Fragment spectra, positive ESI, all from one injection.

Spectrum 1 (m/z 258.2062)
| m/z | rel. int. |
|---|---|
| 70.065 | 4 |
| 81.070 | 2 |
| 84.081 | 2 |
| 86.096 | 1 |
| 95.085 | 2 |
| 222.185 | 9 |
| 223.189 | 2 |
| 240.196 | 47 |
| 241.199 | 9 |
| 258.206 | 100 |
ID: C14H28NO3+; most likely C14H27NO3 as [M+H]+. No structure assigned. Estimated probability 0.95. It comes off at 2.2 min.
Annotated peaks: 70.065 C4H8N+ (loss of C10H20O3) | 222.185 C14H24NO+ (loss of 2 H2O) | 240.196 C14H26NO2+ (loss of H2O) | 258.206 precursor
Chance of each structure for C14H27NO3 [M+H]+: CC1NC(CCCCCCCC(=O)O)CCC1O 21% | not listed 79%

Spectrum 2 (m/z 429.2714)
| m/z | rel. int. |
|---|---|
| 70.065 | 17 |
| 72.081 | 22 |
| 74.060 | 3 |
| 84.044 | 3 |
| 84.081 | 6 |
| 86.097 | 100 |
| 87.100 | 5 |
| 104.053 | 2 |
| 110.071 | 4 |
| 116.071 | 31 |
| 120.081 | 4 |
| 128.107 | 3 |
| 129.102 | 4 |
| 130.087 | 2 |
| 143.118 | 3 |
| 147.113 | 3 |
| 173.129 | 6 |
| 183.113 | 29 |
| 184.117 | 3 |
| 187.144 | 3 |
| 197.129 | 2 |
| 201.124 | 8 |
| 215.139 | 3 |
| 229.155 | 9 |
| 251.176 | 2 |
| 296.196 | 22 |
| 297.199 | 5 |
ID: C20H37N4O6+; most likely C20H36N4O6 as [M+H]+. No structure assigned. Estimated probability 0.98. It comes off at 2.2 min.
Annotated peaks: 70.065 C4H8N+ | 72.081 C4H10N+ | 84.081 C5H10N+ | 86.097 C5H12N+ | 116.071 C5H10NO2+ | 173.129 C8H17N2O2+ | 183.113 C9H15N2O2+ | 201.124 C9H17N2O3+ | 229.155 C11H21N2O3+ | 296.196 C15H26N3O3+ (loss of C5H11NO3)

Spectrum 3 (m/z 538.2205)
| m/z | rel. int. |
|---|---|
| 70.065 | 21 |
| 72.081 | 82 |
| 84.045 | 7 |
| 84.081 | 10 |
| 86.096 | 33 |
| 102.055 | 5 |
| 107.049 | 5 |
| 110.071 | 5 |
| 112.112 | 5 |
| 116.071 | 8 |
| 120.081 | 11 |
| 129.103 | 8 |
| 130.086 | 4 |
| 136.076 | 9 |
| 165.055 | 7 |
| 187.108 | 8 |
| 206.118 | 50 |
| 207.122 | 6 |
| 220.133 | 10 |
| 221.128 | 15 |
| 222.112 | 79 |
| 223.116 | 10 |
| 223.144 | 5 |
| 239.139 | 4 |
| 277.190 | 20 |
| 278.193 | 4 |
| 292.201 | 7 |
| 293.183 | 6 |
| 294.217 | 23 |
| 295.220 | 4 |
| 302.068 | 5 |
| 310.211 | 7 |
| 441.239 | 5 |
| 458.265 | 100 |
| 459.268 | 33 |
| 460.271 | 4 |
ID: C25H36N3O8S+; most likely C25H35N3O8S as [M+H]+. No structure assigned. Estimated probability 0.92. It comes off at 2.2 min.
Annotated peaks: 70.065 C4H8N+ | 72.081 C4H10N+ | 84.045 C4H6NO+ | 84.081 C5H10N+ | 86.096 C5H12N+ | 102.055 C4H8NO2+ | 107.049 C7H7O+ | 110.071 C5H8N3+ | 112.112 C7H14N+ | 116.071 C5H10NO2+ | 120.081 C8H10N+ | 129.103 C6H13N2O+ | 136.076 C8H10NO+ | 165.055 C9H9O3+ | 187.108 C8H15N2O3+ | 206.118 C12H16NO2+ | 220.133 C13H18NO2+ | 221.128 C12H17N2O2+ | 222.112 C12H16NO3+ | 223.144 C12H19N2O2+ | 277.190 C16H25N2O2+ | 292.201 C16H26N3O2+ | 294.217 C16H28N3O2+ | 310.211 C16H28N3O3+ | 441.239 C25H33N2O5+ (loss of H3NO3S) | 458.265 C25H36N3O5+ (loss of SO3)

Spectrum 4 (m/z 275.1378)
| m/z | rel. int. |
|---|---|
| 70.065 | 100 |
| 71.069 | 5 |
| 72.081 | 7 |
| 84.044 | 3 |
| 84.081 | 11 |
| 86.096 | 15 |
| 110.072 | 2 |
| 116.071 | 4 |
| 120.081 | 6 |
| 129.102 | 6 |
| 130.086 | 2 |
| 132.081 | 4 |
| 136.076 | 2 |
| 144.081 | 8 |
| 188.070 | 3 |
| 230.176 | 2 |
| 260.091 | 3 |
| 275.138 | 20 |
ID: Composition C15H19N2O3+; not identified further. Class: Carboxylic acids and derivatives. Estimated probability 1.00. It comes off at 2.0 min.
Annotated peaks: 70.065 C4H8N+ | 72.081 C4H10N+ | 84.081 C5H10N+ (loss of C10H9NO3) | 86.096 C5H12N+ (loss of C10H7NO3) | 120.081 C8H10N+ (loss of C7H9NO3) | 129.102 C6H13N2O+ (loss of C9H6O2) | 144.081 C10H10N+ (loss of C5H9NO3) | 275.138 precursor

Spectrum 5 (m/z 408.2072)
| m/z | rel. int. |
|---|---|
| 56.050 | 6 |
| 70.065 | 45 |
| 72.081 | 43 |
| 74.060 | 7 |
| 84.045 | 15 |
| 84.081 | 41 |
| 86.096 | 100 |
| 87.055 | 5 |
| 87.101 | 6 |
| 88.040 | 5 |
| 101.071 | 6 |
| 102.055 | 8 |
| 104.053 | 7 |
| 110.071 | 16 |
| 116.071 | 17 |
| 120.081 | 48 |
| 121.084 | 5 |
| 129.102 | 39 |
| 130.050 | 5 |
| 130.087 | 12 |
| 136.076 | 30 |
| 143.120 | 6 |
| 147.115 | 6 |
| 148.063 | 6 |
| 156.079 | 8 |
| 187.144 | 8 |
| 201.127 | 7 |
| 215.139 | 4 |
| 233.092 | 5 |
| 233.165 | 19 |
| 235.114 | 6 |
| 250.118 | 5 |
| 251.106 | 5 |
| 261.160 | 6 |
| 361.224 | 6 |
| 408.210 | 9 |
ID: Composition C18H31N3NaO6+; not identified further. This ion alone may not settle the call. Estimated probability 0.94. It comes off at 2.1 min.
Annotated peaks: 56.050 C3H6N+ | 70.065 C4H8N+ | 72.081 C4H10N+ | 74.060 C3H8NO+ | 84.045 C4H6NO+ | 84.081 C5H10N+ | 86.096 C5H12N+ | 87.055 C3H7N2O+ | 88.040 C3H6NO2+ | 101.071 C4H9N2O+ | 102.055 C4H8NO2+ | 110.071 C5H8N3+ | 116.071 C5H10NO2+ | 120.081 C8H10N+ | 129.102 C6H13N2O+ | 130.050 C5H8NO3+ | 130.087 C6H12NO2+ | 136.076 C8H10NO+ | 156.079 C9H11NNa+ | 233.165 C14H21N2O+ (loss of C4H10NNaO5) | 261.160 C15H21N2O2+ (loss of C3H10NNaO4) | 408.210 precursor

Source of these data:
Sample origin: Mus musculus
Instrument: Q-Exactive
Preparation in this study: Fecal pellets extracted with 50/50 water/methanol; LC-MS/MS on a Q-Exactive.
Medium: high-fat diet
Material: feces
Time: collection 1
Genotype: LDLR knockout
Treatment: intermittent hypoxia (IHH)
Extract: 50/50 water/methanol
Cage: 6
Dose: 6 weeks
Setting: In chamber
Latitude and longitude as deposited: 32.84 N, 117.26 W
Title: Mouse Fecal Metabolites
MassIVE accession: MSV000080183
